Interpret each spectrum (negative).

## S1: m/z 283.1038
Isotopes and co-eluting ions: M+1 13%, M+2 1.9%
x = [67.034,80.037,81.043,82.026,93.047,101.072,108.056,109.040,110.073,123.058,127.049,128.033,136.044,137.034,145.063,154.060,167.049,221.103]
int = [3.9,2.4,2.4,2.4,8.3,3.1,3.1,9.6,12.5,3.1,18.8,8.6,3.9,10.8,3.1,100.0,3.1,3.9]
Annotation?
C11H15N4O5-; most likely C11H16N4O5 as [M-H]-. No structure assigned. Class: Carboxylic acids and derivatives. (p = 0.98). Elutes at 7.2 min.
Annotated peaks: 93.047: C5H5N2-; 109.040: C5H5N2O-; 110.073: C5H8N3-
Candidates for C11H16N4O5 [M-H]-, with the chance of each: gamma-Glu-His, NC(CCC(=O)NC(Cc1cnc[nH]1)C(=O)O)C(=O)O, p=0.50; something else, p=0.50

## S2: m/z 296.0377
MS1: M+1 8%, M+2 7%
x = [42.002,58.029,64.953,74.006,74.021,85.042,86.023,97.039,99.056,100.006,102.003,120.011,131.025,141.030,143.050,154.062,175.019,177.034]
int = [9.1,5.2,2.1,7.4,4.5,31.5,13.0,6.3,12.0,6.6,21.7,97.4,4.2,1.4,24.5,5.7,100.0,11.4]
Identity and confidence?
[M-H]- of C8H15N3O5S2. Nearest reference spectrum Cystinylglycine, NC(CSSCC(N)C(=O)NCC(=O)O)C(=O)O; the fit is partial, so an isomer is as likely. Belongs to Organic acids and derivatives / Carboxylic acids and derivatives. Elutes at 7.2 min.
Annotated peaks: 74.006: C2H4NS-; 85.042: C3H5N2O-; 120.011: C3H6NO2S-; 175.019: C5H7N2O3S-; 177.034: C5H9N2O3S-

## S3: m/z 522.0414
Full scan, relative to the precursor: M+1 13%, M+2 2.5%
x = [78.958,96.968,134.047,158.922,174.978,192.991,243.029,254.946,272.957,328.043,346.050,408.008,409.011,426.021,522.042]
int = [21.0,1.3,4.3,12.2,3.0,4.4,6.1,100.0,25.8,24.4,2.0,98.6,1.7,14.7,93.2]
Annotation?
C15H18N5O12P2-; most likely C15H19N5O12P2 as [M-H]-. No structure assigned. Class: Purine nucleotides. (p = 0.99). Elutes at 7.3 min.
Annotated peaks: 78.958: O3P-; 426.021: C10H14N5O10P2- (C5H4O2 lost); 522.042: C15H18N5O12P2- (precursor)
Candidates for C15H19N5O12P2 [M-H]-, with the chance of each: Nc1ncnc2c1ncn2C1OC(COP(=O)(O)OP(=O)(O)OCC2C=CC(=O)O2)C(O)C1O (in silico), p=0.16; something else, p=0.84

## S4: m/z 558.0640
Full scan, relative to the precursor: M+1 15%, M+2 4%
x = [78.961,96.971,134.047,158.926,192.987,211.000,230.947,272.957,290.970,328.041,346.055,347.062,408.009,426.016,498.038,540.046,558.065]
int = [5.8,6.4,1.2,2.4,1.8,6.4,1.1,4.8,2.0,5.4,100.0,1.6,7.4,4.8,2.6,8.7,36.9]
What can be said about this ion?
Adenosine 5'-diphosphoribose, C15H23N5O14P2, [M-H]-, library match (level 2). SMILES Nc1ncnc2c1ncn2C1OC(COP(=O)(O)OP(=O)(O)OCC(O)C(O)C(O)C=O)C(O)C1O. Class: Nucleosides, nucleotides, and analogues > Purine nucleotides. Elutes at 7.3 min.
Annotated peaks: 96.971: H2O4P- dihydrogen phosphate; 558.065: C15H22N5O14P2- (precursor)

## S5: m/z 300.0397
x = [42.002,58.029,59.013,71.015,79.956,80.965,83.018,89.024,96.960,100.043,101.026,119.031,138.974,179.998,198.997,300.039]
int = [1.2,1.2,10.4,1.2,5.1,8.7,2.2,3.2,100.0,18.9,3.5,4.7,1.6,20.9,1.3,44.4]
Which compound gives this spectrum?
C8H14NO9S-; most likely C8H15NO9S as [M-H]-. No structure assigned. Class: Organooxygen compounds. (p = 0.98). Elutes at 7.3 min.
Annotated peaks: 59.013: C2H3O2-; 80.965: HO3S-; 96.960: HO4S-; 300.039: C8H14NO9S- (precursor)
Candidates for C8H15NO9S [M-H]-, with the chance of each: CC(=O)NC1C(O)OC(CO)C(OS(=O)(=O)O)C1O, p=0.22; CC(=O)NC1C(OS(=O)(=O)O)OC(CO)C(O)C1O, p=0.12; N-Acetylglucosamine 6-sulfate, CC(=O)NC1C(O)OC(COS(=O)(=O)O)C(O)C1O, p=0.03; something else, p=0.63

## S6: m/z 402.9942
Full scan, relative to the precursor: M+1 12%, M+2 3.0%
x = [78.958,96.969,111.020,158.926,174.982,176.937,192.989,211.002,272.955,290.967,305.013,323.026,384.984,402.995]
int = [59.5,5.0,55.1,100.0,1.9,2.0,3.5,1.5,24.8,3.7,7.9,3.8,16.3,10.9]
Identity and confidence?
C9H14N2O12P2, seen as [M-H]-. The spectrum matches Uridine 5'-diphosphate, O=c1ccn(C2OC(COP(=O)(O)OP(=O)(O)O)C(O)C2O)c(=O)[nH]1 (MSI level 2). (Pyrimidine nucleotides). Elutes at 7.3 min.
Annotated peaks: 78.958: O3P- metaphosphate; 96.969: H2O4P- dihydrogen phosphate; 111.020: C4H3N2O2- from *n1ccc(=O)[nH]c1=O; 192.989: C5H6O6P-; 211.002: C5H8O7P-; 323.026: C9H12N2O9P- from *OP(=O)(O)OCC1OC(n2ccc(=O)[nH]c2=O)C(O)C1O; 384.984: C9H11N2O11P2- (H2O lost); 402.995: C9H13N2O12P2- (precursor)

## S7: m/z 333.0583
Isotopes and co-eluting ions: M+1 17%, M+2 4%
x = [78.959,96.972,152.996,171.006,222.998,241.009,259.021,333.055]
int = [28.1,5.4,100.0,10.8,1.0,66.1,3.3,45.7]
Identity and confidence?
C9H18O11P-; most likely C9H19O11P as [M-H]-. No structure assigned. Class: Glycerophospholipids. (p = 1.00). Elutes at 7.3 min.
Annotated peaks: 78.959: O3P-; 152.996: C3H6O5P-; 171.006: C3H8O6P-; 333.055: C9H18O11P- (precursor)
Candidates for C9H19O11P [M-H]-, with the chance of each: Glycerylphosphoinositol, O=P(O)(OCC(O)CO)OC1C(O)C(O)C(O)C(O)C1O, p=0.49; O=P(O)(OCC(O)CO)OC1OC(CO)C(O)C(O)C1O, p=0.07; O=P(O)(OC(CO)CO)OC1C(O)C(O)C(O)C(O)C1O (in silico), p=0.03; something else, p=0.41

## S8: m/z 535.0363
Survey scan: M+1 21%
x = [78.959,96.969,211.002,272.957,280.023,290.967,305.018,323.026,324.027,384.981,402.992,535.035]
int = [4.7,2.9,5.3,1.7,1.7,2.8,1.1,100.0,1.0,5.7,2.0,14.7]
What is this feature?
The ion is C14H21N2O16P2-. Class: Pyrimidine nucleotides. (p = 1.00). Elutes at 7.4 min.
Annotated peaks: 78.959: O3P-; 535.035: C14H21N2O16P2- (precursor)

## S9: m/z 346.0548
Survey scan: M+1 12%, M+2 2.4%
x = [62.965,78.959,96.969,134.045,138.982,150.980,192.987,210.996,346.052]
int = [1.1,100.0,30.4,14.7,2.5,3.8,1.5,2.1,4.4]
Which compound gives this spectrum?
[M-H]-, C10H14N5O7P, Nc1ncnc2c1ncn2C1OC(COP(=O)(O)O)C(O)C1O, adenosine 5'-monophosphate [level 2] The spectrum does not separate it from 2'-Deoxyguanosine 5'-monophosphate (Nc1nc(=O)c2ncn(C3CC(O)C(COP(=O)(O)O)O3)c2[nH]1). Belongs to Nucleosides, nucleotides, and analogues / Purine nucleotides. Elutes at 7.5 min.
Annotated peaks: 78.959: O3P-; 96.969: H2O4P-; 134.045: C4H8NO4-; 150.980: C3H4O5P-; 346.052: C10H13N5O7P- (precursor)

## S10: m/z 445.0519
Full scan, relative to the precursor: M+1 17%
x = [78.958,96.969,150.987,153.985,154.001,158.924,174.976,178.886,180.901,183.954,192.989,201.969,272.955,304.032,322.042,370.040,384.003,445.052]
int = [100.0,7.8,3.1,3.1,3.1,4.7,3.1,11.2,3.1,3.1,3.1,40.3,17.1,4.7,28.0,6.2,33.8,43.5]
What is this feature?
Neutral formula C11H20N4O11P2 ([M-H]-); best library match Cdp-ethanolamine, SMILES NCCOP(=O)(O)OP(=O)(O)OCC1OC(n2ccc(N)nc2=O)C(O)C1O. Class: Pyrimidine nucleotides. Elutes at 7.5 min.
Annotated peaks: 78.958: O3P- metaphosphate; 96.969: H2O4P- dihydrogen phosphate; 445.052: C11H19N4O11P2- (precursor)

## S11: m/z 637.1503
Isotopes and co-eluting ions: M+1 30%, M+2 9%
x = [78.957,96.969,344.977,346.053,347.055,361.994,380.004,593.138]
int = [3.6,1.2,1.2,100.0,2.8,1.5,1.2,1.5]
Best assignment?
C21H30N6O15P-; most likely C21H31N6O15P as [M-H]-. No structure assigned. Class: Purine nucleotides. (p = 0.95). Elutes at 7.5 min.
Candidates for C21H31N6O15P [M-H]-, with the chance of each: CC(=O)NC1C(O)CC(OP(=O)(O)OCC2OC(n3cnc4c(N)ncnc43)C(O)C2O)(C(=O)O)OC1C(O)C(O)CO (in silico), p=0.17; something else, p=0.83

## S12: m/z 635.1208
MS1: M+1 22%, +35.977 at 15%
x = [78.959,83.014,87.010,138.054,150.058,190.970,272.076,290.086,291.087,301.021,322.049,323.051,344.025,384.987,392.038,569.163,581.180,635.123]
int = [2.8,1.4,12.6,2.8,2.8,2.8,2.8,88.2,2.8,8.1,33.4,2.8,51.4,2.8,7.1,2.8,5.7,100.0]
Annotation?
The ion is C20H29N4NaO16P-. Class: Pyrimidine nucleotides. Another ion of the same compound would help confirm this. (p = 0.97). Elutes at 7.5 min.

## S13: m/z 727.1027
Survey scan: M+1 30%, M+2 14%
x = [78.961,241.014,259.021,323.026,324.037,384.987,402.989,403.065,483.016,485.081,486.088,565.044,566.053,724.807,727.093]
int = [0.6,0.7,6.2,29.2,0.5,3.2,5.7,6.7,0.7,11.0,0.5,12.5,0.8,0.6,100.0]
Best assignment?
The ion is C21H33N2O22P2-. (p = 0.93). Elutes at 7.5 min.

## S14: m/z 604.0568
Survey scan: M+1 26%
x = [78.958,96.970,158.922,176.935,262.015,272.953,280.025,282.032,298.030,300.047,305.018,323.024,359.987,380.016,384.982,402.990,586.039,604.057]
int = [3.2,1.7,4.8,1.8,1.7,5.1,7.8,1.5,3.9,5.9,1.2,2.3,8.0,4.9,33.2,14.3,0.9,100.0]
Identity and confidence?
C17H24N3O17P2-; most likely C17H25N3O17P2 as [M-H]-. No structure assigned. Class: Pyrimidine nucleotides. (p = 0.96). Elutes at 7.6 min.
Annotated peaks: 78.958: O3P-; 96.970: H2O4P-; 604.057: C17H24N3O17P2- (precursor)
Candidates for C17H25N3O17P2 [M-H]-, with the chance of each: CC(=O)NC1C(OP(=O)(O)OP(=O)(O)OCC2OC(n3ccc(=O)[nH]c3=O)C(O)C2O)OC(CO)C(=O)C1O (in silico), p=0.20; something else, p=0.80

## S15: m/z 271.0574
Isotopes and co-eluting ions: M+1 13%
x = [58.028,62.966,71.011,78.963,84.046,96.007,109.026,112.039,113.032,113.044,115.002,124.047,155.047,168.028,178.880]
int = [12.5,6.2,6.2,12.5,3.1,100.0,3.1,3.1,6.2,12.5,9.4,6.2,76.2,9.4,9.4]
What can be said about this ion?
C10H11N2O7-; most likely C10H12N2O7 as [M-H]-. No structure assigned. Class: Carboxylic acids and derivatives. (p = 0.97). Elutes at 7.7 min.
Annotated peaks: 155.047: C6H7N2O3-
Candidates for C10H12N2O7 [M-H]-, with the chance of each: CC(=O)NC1CC(=O)N(C(CC(=O)O)C(=O)O)C1=O (in silico), p=0.21; something else, p=0.79

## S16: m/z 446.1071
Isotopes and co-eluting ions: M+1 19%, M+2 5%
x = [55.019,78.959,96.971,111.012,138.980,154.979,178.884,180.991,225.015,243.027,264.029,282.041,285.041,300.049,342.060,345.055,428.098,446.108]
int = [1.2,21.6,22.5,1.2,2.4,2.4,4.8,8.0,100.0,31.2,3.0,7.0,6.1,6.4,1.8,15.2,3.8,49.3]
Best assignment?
C14H25NO13P-; most likely C14H26NO13P as [M-H]-. No structure assigned. Class: Organooxygen compounds. (p = 0.97). Elutes at 7.7 min.
Annotated peaks: 78.959: O3P-; 96.971: H2O4P-; 180.991: C4H6O6P-; 225.015: C6H10O7P-; 243.027: C6H12O8P-; 300.049: C8H15NO9P-; 446.108: C14H25NO13P- (precursor)

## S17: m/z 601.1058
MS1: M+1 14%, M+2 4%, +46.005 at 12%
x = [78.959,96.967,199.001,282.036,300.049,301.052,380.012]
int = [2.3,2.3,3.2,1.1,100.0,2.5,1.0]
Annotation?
The ion is C16H31N2O18P2-. Class: Organooxygen compounds. (p = 0.98). Elutes at 7.7 min.

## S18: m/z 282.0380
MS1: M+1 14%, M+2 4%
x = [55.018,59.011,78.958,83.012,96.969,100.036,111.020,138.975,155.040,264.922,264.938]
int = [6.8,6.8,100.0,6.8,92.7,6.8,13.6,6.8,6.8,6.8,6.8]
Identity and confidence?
The ion is C8H13NO8P-. Another ion of the same compound would help confirm this. (p = 0.95). Elutes at 7.7 min.
Annotated peaks: 55.018: C3H3O-; 78.958: O3P-; 96.969: H2O4P-

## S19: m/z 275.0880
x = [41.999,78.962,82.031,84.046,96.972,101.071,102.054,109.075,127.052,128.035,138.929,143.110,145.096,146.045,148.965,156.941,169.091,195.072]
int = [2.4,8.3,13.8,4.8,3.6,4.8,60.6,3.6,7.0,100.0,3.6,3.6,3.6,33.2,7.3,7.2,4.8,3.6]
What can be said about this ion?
The ion is C10H15N2O7-. Class: Carboxylic acids and derivatives. (p = 1.00). Elutes at 7.8 min.
Annotated peaks: 84.046: C4H6NO-; 101.071: C4H9N2O-; 128.035: C5H6NO3-; 146.045: C5H8NO4-

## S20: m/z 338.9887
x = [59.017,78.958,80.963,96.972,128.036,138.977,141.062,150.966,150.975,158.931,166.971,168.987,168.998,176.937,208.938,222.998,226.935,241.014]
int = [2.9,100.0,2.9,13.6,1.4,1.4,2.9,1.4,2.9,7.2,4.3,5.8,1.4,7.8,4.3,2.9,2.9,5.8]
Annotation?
C6H13O12P2-; most likely C6H14O12P2 as [M-H]-. No structure assigned. Class: Organooxygen compounds. (p = 0.93). Elutes at 7.8 min.
Annotated peaks: 78.958: O3P-
Candidates for C6H14O12P2 [M-H]-, with the chance of each: 1,6-di-O-phosphono-fructose, O=C(COP(=O)(O)O)C(O)C(O)C(O)COP(=O)(O)O, p=0.21; Fosfructose, O=P(O)(O)OCC1OC(O)(COP(=O)(O)O)C(O)C1O, p=0.17; O=C(CO)C(OP(=O)(O)O)C(O)C(O)COP(=O)(O)O, p=0.06; O=CC(O)(COP(=O)(O)O)C(O)C(O)COP(=O)(O)O, p=0.05; Fructose 2,6-bisphosphate, O=P(O)(O)OCC1OC(CO)(OP(=O)(O)O)C(O)C1O, p=0.03; something else, p=0.48

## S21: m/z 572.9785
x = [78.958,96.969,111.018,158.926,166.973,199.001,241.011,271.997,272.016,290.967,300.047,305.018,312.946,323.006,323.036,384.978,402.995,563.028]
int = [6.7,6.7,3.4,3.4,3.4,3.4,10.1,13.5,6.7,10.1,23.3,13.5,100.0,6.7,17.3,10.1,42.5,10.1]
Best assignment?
C11H21NaO19P3-; most likely C11H23O19P3 as [M+Na-2H]-. No structure assigned. Class: Organooxygen compounds. Another ion of the same compound would help confirm this. (p = 0.90). Elutes at 7.9 min.
Annotated peaks: 78.958: O3P-; 96.969: H2O4P-

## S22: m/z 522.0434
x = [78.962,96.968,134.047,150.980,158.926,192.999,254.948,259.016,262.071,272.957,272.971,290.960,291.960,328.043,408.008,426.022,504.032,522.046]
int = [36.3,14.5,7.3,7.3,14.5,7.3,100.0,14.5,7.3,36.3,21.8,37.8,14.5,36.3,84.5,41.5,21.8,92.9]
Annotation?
C15H18N5O12P2-; most likely C15H19N5O12P2 as [M-H]-. No structure assigned. Class: Purine nucleotides. (p = 0.94). Elutes at 7.9 min.
Annotated peaks: 150.980: C3H4O5P-; 426.022: C10H14N5O10P2- (C5H4O2 lost); 504.032: C15H16N5O11P2- (H2O lost); 522.046: C15H18N5O12P2- (precursor)
Candidates for C15H19N5O12P2 [M-H]-, with the chance of each: Nc1ncnc2c1ncn2C1OC(COP(=O)(O)OP(=O)(O)OCC2C=CC(=O)O2)C(O)C1O (in silico), p=0.16; something else, p=0.84

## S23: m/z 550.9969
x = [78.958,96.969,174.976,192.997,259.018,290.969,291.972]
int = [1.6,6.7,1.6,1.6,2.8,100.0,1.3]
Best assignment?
C11H22O19P3-; most likely C11H23O19P3 as [M-H]-. No structure assigned. Class: Organooxygen compounds. (p = 0.97). Elutes at 7.9 min.
Annotated peaks: 96.969: H2O4P-; 290.969: C5H9O10P2-
Candidates for C11H23O19P3 [M-H]-, with the chance of each: O=P(O)(O)OC1OC(COP(=O)(O)OP(=O)(O)OC2OC(CO)C(O)C(O)C2O)C(O)C1O (in silico), p=0.04; O=P(O)(O)OC1C(O)C(O)C(O)C(O)C1OP(=O)(O)OC1C(O)C(O)C(O)C1OP(=O)(O)O (in silico), p=0.03; O=P(O)(O)OC1C(O)C(O)C(O)C(OP(=O)(O)OC2C(O)C(O)C(O)C2OP(=O)(O)O)C1O (in silico), p=0.03; something else, p=0.90

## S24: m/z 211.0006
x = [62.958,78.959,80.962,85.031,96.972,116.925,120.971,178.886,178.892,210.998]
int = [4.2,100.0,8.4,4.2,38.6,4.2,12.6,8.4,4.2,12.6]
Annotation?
C5H8O7P-; most likely C5H9O7P as [M-H]-. No structure assigned. (p = 0.94). Elutes at 7.9 min.
Annotated peaks: 78.959: O3P-; 120.971: C2H2O4P- (C3H6O3 lost)
Candidates for C5H9O7P [M-H]-, with the chance of each: O=P1(O)OC2OCC(O)C(O)C2O1, p=0.06; O=P1(O)OC2OC(CO)C(O)C2O1, p=0.04; something else, p=0.90

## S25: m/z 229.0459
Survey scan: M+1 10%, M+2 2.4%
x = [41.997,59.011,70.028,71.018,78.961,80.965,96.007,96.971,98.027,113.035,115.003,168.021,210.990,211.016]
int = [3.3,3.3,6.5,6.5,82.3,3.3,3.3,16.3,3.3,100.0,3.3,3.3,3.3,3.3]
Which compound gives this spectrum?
The ion is C8H9N2O6-. May be an in-source fragment. (p = 0.92). Elutes at 7.9 min.
Annotated peaks: 113.035: C4H5N2O2-

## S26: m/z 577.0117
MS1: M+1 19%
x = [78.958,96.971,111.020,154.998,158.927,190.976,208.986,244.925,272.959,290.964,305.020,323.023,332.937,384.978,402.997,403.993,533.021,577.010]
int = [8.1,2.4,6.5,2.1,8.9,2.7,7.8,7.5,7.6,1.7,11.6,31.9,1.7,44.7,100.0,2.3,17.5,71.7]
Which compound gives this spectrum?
C15H19N2O18P2-; most likely C15H20N2O18P2 as [M-H]-. No structure assigned. Class: Pyrimidine nucleotides. (p = 0.99). Elutes at 7.9 min.
Annotated peaks: 78.958: O3P-; 111.020: C4H3N2O2-; 208.986: C5H6O7P-; 244.925: C3H3O9P2-; 533.021: C14H19N2O16P2- (CO2 lost); 577.010: C15H19N2O18P2- (precursor)
Candidates for C15H20N2O18P2 [M-H]-, with the chance of each: O=C(O)C1OC(OP(=O)(O)OP(=O)(O)OCC2OC(n3ccc(=O)[nH]c3=O)C(O)C2O)C(O)C(O)C1=O (in silico), p=0.15; something else, p=0.85

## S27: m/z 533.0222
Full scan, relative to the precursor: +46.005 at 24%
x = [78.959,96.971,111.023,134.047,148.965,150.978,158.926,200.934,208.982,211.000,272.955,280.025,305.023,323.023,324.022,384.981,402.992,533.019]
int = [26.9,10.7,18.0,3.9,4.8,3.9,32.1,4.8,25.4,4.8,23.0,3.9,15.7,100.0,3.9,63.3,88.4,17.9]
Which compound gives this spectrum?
C14H19N2O16P2-; most likely C14H20N2O16P2 as [M-H]-. No structure assigned. Class: Pyrimidine nucleotides. (p = 0.99). Elutes at 7.9 min.
Annotated peaks: 78.959: O3P-; 96.971: H2O4P-; 148.965: C3H2O5P-; 200.934: C2H3O7P2-; 533.019: C14H19N2O16P2- (precursor)
Candidates for C14H20N2O16P2 [M-H]-, with the chance of each: UDP-Ara4O, O=C1COC(OP(=O)(O)OP(=O)(O)OCC2OC(n3ccc(=O)[nH]c3=O)C(O)C2O)C(O)C1O, p=0.18; something else, p=0.82

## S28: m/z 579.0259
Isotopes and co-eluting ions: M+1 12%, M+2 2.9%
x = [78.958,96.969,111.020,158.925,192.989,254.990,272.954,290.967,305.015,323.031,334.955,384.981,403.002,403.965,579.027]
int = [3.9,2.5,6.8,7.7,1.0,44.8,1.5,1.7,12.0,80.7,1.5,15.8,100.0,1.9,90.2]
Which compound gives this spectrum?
The ion is C15H21N2O18P2-. Class: Pyrimidine nucleotides. (p = 0.94). Elutes at 8.0 min.
Annotated peaks: 111.020: C4H3N2O2-; 579.027: C15H21N2O18P2- (precursor)

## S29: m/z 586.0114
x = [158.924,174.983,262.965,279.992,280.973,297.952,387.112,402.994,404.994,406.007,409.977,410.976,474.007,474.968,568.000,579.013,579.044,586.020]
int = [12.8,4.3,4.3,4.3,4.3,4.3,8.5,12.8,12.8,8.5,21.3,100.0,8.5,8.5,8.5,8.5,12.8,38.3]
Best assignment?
No annotation. Elutes at 8.0 min.

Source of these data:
Species: Homo sapiens
Instrument: ABI Sciex 6600 TripleTOF
Run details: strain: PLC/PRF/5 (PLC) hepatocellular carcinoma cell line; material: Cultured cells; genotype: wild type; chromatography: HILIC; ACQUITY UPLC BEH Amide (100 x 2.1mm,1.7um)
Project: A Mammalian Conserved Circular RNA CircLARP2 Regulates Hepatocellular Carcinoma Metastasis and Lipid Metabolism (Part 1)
